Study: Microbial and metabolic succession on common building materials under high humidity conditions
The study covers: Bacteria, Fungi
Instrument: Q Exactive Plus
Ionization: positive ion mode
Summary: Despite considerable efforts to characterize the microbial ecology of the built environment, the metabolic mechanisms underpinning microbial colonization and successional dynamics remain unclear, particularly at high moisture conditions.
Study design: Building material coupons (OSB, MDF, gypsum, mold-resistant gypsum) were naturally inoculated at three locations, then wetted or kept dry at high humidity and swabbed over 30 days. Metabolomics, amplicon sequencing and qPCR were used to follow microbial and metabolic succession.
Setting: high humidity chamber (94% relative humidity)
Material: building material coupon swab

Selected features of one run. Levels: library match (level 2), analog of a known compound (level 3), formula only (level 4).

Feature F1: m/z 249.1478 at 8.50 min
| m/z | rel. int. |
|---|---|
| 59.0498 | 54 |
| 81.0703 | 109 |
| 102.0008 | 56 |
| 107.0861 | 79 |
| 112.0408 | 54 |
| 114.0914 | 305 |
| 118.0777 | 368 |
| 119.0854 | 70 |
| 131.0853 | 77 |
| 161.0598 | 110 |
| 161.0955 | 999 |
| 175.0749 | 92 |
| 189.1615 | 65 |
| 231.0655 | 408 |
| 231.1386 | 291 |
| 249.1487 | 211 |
The ion is C15H21O3+. Confidence 1.00.
Peaks: 59.0498 C3H7O+; 81.0703 C6H9+; 107.0861 C8H11+; 118.0777 C9H10+•; 119.0854 C9H11+; 131.0853 C10H11+; 161.0598 C10H9O2+ (loss of C5H12O); 161.0955 C11H13O+ (loss of C4H8O2); 175.0749 C11H11O2+ (loss of C4H10O); 231.1386 C15H19O2+ (loss of H2O); 249.1487 C15H21O3+ precursor

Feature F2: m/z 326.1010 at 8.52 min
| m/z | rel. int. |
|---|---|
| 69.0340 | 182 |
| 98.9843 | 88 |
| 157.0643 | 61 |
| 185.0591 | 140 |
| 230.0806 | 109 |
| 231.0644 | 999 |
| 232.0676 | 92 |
Best ion formula, uncertain: C18H16NO5+. Confidence 0.66.
Chance of each structure: Pestalamide A, CC(CC(=O)NC(=O)c1coc(Cc2ccccc2)cc1=O)C(=O)O as [M+H-H2O]+: 0.12; O=C1CCC(O)=C1NC(=O)c1coc(Cc2ccccc2)cc1=O as [M+H]+ (in silico): 0.07; not listed: 0.81
Peaks: 69.0340 C4H5O+; 157.0643 C11H9O+; 185.0591 C12H9O2+; 230.0806 C13H12NO3+ (loss of C5H4O2); 231.0644 C13H11O4+ (loss of C5H5NO)

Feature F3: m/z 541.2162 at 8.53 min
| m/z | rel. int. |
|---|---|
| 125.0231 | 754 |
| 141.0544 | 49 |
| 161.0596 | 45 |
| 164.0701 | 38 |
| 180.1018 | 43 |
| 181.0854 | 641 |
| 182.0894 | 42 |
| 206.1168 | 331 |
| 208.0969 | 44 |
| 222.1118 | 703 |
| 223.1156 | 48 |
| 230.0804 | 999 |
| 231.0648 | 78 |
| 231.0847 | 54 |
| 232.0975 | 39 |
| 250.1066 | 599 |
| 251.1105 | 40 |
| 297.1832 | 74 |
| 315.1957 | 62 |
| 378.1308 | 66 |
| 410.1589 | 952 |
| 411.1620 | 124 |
The ion is C28H33N2O9+. Confidence 0.95.
Peaks: 125.0231 C6H5O3+; 141.0544 C7H9O3+; 161.0596 C10H9O2+; 180.1018 C10H14NO2+; 181.0854 C10H13O3+; 206.1168 C12H16NO2+; 208.0969 C11H14NO3+; 222.1118 C12H16NO3+; 230.0804 C13H12NO3+; 231.0648 C13H11O4+; 250.1066 C13H16NO4+; 297.1832 C20H25O2+; 315.1957 C20H27O3+; 410.1589 C23H24NO6+

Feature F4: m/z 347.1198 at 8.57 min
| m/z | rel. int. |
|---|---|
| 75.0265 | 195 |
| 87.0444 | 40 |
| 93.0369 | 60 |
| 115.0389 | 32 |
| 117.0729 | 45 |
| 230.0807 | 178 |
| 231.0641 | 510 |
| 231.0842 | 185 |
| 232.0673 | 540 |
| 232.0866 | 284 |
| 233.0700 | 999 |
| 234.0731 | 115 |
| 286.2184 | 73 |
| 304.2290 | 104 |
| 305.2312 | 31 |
Unassigned.

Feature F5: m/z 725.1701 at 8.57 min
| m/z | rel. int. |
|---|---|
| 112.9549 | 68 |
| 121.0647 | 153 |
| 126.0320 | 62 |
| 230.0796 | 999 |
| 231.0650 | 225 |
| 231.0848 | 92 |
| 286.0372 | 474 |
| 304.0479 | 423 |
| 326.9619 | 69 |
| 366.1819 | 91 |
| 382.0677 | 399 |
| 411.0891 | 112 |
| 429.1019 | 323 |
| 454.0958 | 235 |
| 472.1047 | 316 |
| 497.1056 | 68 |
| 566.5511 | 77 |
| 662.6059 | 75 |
Unassigned.

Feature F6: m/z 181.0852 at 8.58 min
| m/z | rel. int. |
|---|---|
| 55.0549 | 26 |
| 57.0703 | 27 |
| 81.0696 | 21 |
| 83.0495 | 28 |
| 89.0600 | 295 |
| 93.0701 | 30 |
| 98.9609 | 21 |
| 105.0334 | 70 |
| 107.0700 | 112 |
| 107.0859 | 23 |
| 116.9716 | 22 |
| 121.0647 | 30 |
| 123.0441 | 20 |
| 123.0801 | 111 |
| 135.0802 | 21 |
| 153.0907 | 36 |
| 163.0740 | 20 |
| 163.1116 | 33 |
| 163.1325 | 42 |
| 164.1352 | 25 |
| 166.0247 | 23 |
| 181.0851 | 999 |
The ion is C10H13O3+. Confidence 1.00.
Peaks: 55.0549 C4H7+; 57.0703 C4H9+; 81.0696 C6H9+; 83.0495 C5H7O+ (loss of C5H6O2); 89.0600 C4H9O2+ (loss of C6H4O); 93.0701 C7H9+ (loss of C3H4O3); 105.0334 C7H5O+ (loss of C3H8O2); 107.0859 C8H11+ (loss of C2H2O3); 121.0647 C8H9O+ (loss of C2H4O2); 123.0441 C7H7O2+ (loss of C3H6O); 123.0801 C8H11O+ (loss of C2H2O2); 135.0802 C9H11O+ (loss of CH2O2); 153.0907 C9H13O2+ (loss of CO); 181.0851 C10H13O3+ precursor

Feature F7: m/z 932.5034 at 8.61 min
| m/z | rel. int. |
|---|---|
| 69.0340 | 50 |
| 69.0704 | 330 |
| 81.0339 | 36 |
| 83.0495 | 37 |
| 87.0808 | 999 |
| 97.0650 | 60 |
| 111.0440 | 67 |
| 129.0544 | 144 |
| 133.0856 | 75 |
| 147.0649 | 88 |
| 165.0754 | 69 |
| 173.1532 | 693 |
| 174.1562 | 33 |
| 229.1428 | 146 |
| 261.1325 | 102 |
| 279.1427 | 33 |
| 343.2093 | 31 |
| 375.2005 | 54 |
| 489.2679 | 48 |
Likely formula C42H74O21 ([M+NH4]+, ion C42H78NO21+). Confidence 0.98.
Peaks: 69.0340 C4H5O+; 69.0704 C5H9+; 87.0808 C5H11O+; 97.0650 C6H9O+; 111.0440 C6H7O2+; 129.0544 C6H9O3+; 133.0856 C6H13O3+; 147.0649 C6H11O4+; 165.0754 C6H13O5+; 173.1532 C10H21O2+; 229.1428 C12H21O4+; 261.1325 C12H21O6+; 375.2005 C18H31O8+; 489.2679 C24H41O10+

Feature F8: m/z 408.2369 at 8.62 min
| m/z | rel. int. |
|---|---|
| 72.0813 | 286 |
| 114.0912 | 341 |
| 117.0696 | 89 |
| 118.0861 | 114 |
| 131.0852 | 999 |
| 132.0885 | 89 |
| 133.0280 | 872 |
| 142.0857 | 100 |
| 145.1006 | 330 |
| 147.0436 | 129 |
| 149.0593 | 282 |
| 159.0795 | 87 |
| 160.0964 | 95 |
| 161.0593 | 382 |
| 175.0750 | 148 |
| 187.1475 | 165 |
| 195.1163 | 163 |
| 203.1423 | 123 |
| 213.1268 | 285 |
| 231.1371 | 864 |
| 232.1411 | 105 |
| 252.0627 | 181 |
[M+H]+ of Berkedrimane B (C22H33NO6); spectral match. CC(=O)NC(C(=O)OC1CCC(C)(C)C2CC=C3C(=O)OCC3(O)C12C)C(C)C.
Peaks: 72.0813 C4H10N+ valine immonium; 114.0912 C6H12NO+ (piece *C(NC(C)=O)C(C)C); 117.0696 C9H9+; 118.0861 C5H12NO2+; 131.0852 C10H11+; 133.0280 C8H5O2+; 142.0857 C7H12NO2+ (piece *C(=O)C(NC(C)=O)C(C)C); 145.1006 C11H13+; 147.0436 C9H7O2+; 149.0593 C9H9O2+; 159.0795 C11H11O+; 160.0964 C7H14NO3+ (piece *OC(=O)C(NC(C)=O)C(C)C); 161.0593 C10H9O2+; 175.0750 C11H11O2+; 187.1475 C14H19+; 195.1163 C15H15+; 203.1423 C14H19O+; 213.1268 C15H17O+; 231.1371 C15H19O2+

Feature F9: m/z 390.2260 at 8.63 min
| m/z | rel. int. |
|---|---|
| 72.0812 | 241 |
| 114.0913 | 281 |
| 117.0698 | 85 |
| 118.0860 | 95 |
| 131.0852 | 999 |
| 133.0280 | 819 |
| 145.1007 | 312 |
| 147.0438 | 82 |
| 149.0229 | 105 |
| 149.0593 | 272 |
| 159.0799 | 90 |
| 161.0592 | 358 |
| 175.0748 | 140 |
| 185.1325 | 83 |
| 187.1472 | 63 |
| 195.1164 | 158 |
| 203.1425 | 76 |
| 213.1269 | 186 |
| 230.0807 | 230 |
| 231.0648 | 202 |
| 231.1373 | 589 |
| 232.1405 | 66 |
The ion is C22H32NO5+. Confidence 1.00.
Peaks: 72.0812 C4H10N+; 114.0913 C6H12NO+; 117.0698 C9H9+; 118.0860 C5H12NO2+; 131.0852 C10H11+; 133.0280 C8H5O2+; 145.1007 C11H13+; 147.0438 C9H7O2+; 149.0229 C8H5O3+; 149.0593 C9H9O2+; 159.0799 C11H11O+; 161.0592 C10H9O2+; 175.0748 C11H11O2+; 185.1325 C14H17+; 187.1472 C14H19+; 195.1164 C15H15+; 203.1425 C14H19O+; 213.1269 C15H17O+; 230.0807 C13H12NO3+; 231.0648 C13H11O4+; 231.1373 C15H19O2+

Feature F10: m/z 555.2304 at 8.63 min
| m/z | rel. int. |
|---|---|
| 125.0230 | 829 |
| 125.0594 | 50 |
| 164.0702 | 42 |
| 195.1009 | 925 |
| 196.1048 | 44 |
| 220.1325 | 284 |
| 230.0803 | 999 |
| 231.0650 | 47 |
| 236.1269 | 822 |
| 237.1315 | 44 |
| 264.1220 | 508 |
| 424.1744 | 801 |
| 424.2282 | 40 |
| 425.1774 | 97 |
No annotation.

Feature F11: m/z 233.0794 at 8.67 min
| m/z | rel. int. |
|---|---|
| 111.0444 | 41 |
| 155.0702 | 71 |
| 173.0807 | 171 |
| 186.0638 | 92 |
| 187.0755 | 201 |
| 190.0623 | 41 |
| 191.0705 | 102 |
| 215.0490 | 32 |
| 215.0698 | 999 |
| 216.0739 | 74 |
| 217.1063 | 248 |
The ion is C13H13O4+. Confidence 0.98.
Peaks: 111.0444 C6H7O2+; 187.0755 C12H11O2+ (loss of CH2O2); 191.0705 C11H11O3+ (loss of C2H2O); 215.0698 C13H11O3+ (loss of H2O)

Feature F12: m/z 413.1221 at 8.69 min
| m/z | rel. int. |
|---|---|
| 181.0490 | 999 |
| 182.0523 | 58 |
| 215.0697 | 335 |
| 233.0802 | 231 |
Likely formula C22H20O8 ([M+H]+, ion C22H21O8+). Confidence 0.99.
Chance of each structure for C22H20O8 [M+H]+: 4'-hydroxy-3'-methoxy-(S)-mitorubrin, CC=CC1=CC2=CC(=O)C(C)(OC(=O)c3c(C)cc(O)c(O)c3OC)C(=O)C2=CO1: 0.30; 6'-hydroxy-3'-methoxy-mitorubrin, CC=CC1=CC2=CC(=O)C(C)(OC(=O)c3c(OC)cc(O)c(O)c3C)C(=O)C2=CO1: 0.05; not listed: 0.65
Peaks: 181.0490 C9H9O4+; 215.0697 C13H11O3+; 233.0802 C13H13O4+

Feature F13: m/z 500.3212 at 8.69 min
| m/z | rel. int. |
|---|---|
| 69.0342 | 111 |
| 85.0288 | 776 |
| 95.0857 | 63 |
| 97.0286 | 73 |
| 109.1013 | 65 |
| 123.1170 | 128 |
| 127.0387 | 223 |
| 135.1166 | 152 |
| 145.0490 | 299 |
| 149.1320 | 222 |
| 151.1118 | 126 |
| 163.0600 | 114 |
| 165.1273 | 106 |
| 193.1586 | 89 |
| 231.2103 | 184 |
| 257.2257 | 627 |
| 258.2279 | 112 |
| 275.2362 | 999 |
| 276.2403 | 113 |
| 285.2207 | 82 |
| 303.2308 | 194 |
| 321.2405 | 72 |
Likely formula C26H42O8 ([M+NH4]+, ion C26H46NO8+). Confidence 0.99.
Peaks: 69.0342 C4H5O+; 85.0288 C4H5O2+; 95.0857 C7H11+; 97.0286 C5H5O2+; 109.1013 C8H13+; 123.1170 C9H15+; 127.0387 C6H7O3+; 135.1166 C10H15+; 145.0490 C6H9O4+; 149.1320 C11H17+; 151.1118 C10H15O+; 163.0600 C6H11O5+; 165.1273 C11H17O+; 193.1586 C13H21O+; 231.2103 C17H27+; 257.2257 C19H29+; 275.2362 C19H31O+; 303.2308 C20H31O2+; 321.2405 C20H33O3+

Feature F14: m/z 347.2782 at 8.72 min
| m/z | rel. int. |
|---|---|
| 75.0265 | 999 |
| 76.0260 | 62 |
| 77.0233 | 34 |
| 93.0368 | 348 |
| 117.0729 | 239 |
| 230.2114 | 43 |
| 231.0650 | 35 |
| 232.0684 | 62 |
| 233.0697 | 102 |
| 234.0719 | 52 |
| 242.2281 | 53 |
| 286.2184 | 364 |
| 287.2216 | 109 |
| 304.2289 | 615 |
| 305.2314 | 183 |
Unknown.

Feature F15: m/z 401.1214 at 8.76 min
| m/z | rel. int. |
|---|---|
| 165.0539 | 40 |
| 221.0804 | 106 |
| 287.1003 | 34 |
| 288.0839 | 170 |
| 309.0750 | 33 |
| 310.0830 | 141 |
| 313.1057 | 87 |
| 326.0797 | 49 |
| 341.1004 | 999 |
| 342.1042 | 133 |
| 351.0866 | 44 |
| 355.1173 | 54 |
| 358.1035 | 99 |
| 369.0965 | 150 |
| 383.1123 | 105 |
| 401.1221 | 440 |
Best ion formula, uncertain: C21H21O8+. Confidence 0.90.
Peaks: 221.0804 C12H13O4+; 288.0839 C12H16O8+•; 310.0830 C18H14O5+•; 313.1057 C18H17O5+ (loss of C3H4O3); 341.1004 C19H17O6+ (loss of C2H4O2); 351.0866 C20H15O6+ (loss of CH6O2); 355.1173 C20H19O6+ (loss of CH2O2); 369.0965 C20H17O7+ (loss of CH4O); 383.1123 C21H19O7+ (loss of H2O); 401.1221 C21H21O8+ precursor

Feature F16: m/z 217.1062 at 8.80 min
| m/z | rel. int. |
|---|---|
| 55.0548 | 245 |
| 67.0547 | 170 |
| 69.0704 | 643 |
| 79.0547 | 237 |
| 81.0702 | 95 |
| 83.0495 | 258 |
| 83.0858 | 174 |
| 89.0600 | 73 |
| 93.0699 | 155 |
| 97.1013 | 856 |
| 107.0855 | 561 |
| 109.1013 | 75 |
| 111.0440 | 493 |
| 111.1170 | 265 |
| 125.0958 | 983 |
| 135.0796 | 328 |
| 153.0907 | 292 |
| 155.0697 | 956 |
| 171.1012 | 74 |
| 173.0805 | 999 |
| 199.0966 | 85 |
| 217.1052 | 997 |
Unassigned.

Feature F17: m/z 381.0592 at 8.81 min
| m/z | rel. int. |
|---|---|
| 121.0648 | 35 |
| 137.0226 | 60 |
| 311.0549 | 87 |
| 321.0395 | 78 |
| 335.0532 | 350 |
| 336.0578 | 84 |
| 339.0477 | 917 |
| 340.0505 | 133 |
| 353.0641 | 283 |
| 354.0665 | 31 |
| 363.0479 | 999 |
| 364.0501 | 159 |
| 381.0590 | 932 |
The ion is C20H13O8+. Confidence 1.00.
Peaks: 137.0226 C7H5O3+; 311.0549 C17H11O6+ (loss of C3H2O2); 335.0532 C19H11O6+ (loss of CH2O2); 339.0477 C18H11O7+ (loss of C2H2O); 353.0641 C19H13O7+ (loss of CO); 363.0479 C20H11O7+ (loss of H2O); 381.0590 C20H13O8+ precursor

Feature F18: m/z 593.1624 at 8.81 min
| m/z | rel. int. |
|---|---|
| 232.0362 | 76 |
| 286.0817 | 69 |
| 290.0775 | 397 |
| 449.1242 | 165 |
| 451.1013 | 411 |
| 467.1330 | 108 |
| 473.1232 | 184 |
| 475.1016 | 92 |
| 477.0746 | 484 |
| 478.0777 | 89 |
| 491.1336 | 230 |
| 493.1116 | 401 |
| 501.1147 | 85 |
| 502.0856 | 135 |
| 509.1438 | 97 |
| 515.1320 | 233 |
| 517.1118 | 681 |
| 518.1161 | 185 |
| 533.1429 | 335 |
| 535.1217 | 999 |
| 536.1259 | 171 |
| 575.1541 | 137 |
Likely formula C31H28O12 ([M+H]+, ion C31H29O12+). Confidence 0.99.
Chance of each structure for C31H28O12 [M+H]+: aurasperone C, COc1cc(OC)c2c(O)c3c(c(-c4c(O)cc5cc6c(c(O)c5c4OC)C(=O)CC(C)(O)O6)c2c1)OC(C)(O)CC3=O: 0.43; not listed: 0.57
Peaks: 290.0775 C15H14O6+•; 449.1242 C25H21O8+; 451.1013 C24H19O9+; 467.1330 C25H23O9+; 473.1232 C27H21O8+; 475.1016 C26H19O9+; 491.1336 C27H23O9+; 493.1116 C26H21O10+; 501.1147 C28H21O9+ (loss of C3H8O3); 509.1438 C27H25O10+ (loss of C4H4O2); 515.1320 C29H23O9+ (loss of C2H6O3); 517.1118 C28H21O10+ (loss of C3H8O2); 533.1429 C29H25O10+ (loss of C2H4O2); 535.1217 C28H23O11+ (loss of C3H6O); 575.1541 C31H27O11+ (loss of H2O)

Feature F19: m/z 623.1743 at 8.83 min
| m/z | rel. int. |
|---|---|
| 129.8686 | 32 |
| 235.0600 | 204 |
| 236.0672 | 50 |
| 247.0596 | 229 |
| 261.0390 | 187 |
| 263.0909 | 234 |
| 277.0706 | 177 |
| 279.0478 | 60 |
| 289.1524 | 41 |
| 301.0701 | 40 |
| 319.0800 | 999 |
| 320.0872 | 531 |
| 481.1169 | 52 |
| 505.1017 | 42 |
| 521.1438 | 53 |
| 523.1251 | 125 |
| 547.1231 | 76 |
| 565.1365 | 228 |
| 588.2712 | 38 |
No confident match or formula.

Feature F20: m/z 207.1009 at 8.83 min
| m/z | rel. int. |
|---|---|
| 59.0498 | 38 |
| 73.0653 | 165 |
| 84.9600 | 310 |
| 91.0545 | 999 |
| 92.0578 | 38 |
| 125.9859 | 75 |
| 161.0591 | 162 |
The ion is C12H15O3+. Confidence 0.99.
Chance of each structure for C12H14O3 [M+H]+: 4-hydroxybut-2-enyl 2-phenylacetate, O=C(Cc1ccccc1)OCC=CCO: 0.39; not listed: 0.61
Peaks: 73.0653 C4H9O+; 91.0545 C7H7+; 161.0591 C10H9O2+ (loss of C2H6O)

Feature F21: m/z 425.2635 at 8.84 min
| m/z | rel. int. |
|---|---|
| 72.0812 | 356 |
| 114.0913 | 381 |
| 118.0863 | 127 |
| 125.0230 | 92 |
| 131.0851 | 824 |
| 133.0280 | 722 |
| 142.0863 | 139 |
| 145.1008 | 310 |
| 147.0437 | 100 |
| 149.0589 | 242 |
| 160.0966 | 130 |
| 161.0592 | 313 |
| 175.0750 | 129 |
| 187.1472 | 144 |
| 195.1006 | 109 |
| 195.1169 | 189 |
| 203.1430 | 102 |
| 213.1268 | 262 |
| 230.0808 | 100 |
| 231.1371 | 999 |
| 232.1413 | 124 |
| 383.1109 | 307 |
Level 3: C22H33NO6 | [M+NH4]+ | Berkedrimane B or isomer | C12(C)C(OC(=O)C(NC(C)=O)C(C)C)CCC(C)(C)C1CC=C1C(=O)OCC12O.
Peaks: 72.0812 C4H10N+; 114.0913 C6H12NO+; 118.0863 C5H12NO2+; 131.0851 C10H11+; 133.0280 C8H5O2+; 142.0863 C7H12NO2+; 145.1008 C11H13+; 147.0437 C9H7O2+; 149.0589 C9H9O2+; 160.0966 C7H14NO3+; 161.0592 C10H9O2+; 175.0750 C11H11O2+; 187.1472 C14H19+; 195.1169 C15H15+; 213.1268 C15H17O+; 231.1371 C15H19O2+

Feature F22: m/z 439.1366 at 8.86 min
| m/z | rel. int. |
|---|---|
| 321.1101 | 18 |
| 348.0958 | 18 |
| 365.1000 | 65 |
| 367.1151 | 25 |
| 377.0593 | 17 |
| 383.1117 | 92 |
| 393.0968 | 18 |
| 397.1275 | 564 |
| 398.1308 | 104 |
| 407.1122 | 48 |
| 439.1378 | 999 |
The ion is C24H23O8+. Confidence 1.00.
Peaks: 365.1000 C21H17O6+ (loss of C3H6O2); 367.1151 C21H19O6+ (loss of C3H4O2); 383.1117 C21H19O7+ (loss of C3H4O); 397.1275 C22H21O7+ (loss of C2H2O); 407.1122 C23H19O7+ (loss of CH4O); 439.1378 C24H23O8+ precursor

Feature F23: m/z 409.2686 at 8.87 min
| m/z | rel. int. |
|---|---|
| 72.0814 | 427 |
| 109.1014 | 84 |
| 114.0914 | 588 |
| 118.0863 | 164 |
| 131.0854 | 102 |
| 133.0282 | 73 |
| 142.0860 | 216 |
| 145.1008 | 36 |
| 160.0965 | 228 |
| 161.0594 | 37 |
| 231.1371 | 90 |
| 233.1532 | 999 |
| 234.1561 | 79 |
Likely formula C22H33NO5 ([M+NH4]+, ion C22H37N2O5+). Confidence 0.98.
Chance of each structure for C22H33NO5 [M+NH4]+: Purpuride, CC(=O)NC(C(=O)OC1CCC(C)(C)C2CCC3=C(COC3=O)C12C)C(C)C: 0.24; not listed: 0.76
Peaks: 72.0814 C4H10N+; 109.1014 C8H13+; 114.0914 C6H12NO+; 118.0863 C5H12NO2+; 131.0854 C10H11+; 133.0282 C8H5O2+; 142.0860 C7H12NO2+; 160.0965 C7H14NO3+; 231.1371 C15H19O2+; 233.1532 C15H21O2+

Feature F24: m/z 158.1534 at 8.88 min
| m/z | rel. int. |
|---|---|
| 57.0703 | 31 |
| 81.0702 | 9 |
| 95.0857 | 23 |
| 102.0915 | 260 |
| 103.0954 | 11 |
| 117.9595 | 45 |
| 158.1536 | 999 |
Likely formula C9H19NO ([M+H]+, ion C9H20NO+). Confidence 0.96.
Peaks: 57.0703 C4H9+; 95.0857 C7H11+ (loss of C2H9NO); 102.0915 C5H12NO+ (loss of C4H8); 158.1536 C9H20NO+ precursor

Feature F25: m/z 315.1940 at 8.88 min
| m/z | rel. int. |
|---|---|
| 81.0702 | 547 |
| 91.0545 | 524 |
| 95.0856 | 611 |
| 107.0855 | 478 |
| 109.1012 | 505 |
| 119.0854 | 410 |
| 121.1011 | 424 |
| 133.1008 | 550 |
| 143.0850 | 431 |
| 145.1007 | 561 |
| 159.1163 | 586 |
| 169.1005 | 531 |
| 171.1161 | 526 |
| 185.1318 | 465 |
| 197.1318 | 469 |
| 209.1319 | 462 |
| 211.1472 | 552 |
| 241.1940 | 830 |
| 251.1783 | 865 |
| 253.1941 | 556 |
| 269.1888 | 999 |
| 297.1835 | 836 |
Level 3: related to the [M+H-H2O]+ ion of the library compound, CC1(C(=O)O)CCCC2(C)C1CCC13CC(CCC21)C1(CO)OC31, with -H2 (-2.0157 Da). (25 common, 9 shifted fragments) Ion formula C20H27O3+. The scaffold is a hypothesis.
Peaks: 81.0702 C6H9+; 91.0545 C7H7+; 95.0856 C7H11+; 107.0855 C8H11+; 109.1012 C8H13+; 119.0854 C9H11+; 121.1011 C9H13+; 133.1008 C10H13+; 143.0850 C11H11+; 145.1007 C11H13+; 159.1163 C12H15+; 169.1005 C13H13+; 171.1161 C13H15+; 185.1318 C14H17+; 197.1318 C15H17+; 209.1319 C16H17+; 211.1472 C16H19+; 241.1940 C18H25+ (loss of C2H2O3); 251.1783 C19H23+ (loss of CH2O2 + H2O); 253.1941 C19H25+ (loss of CH2O3); 269.1888 C19H25O+ (loss of CH2O2); 297.1835 C20H25O2+ (loss of H2O)
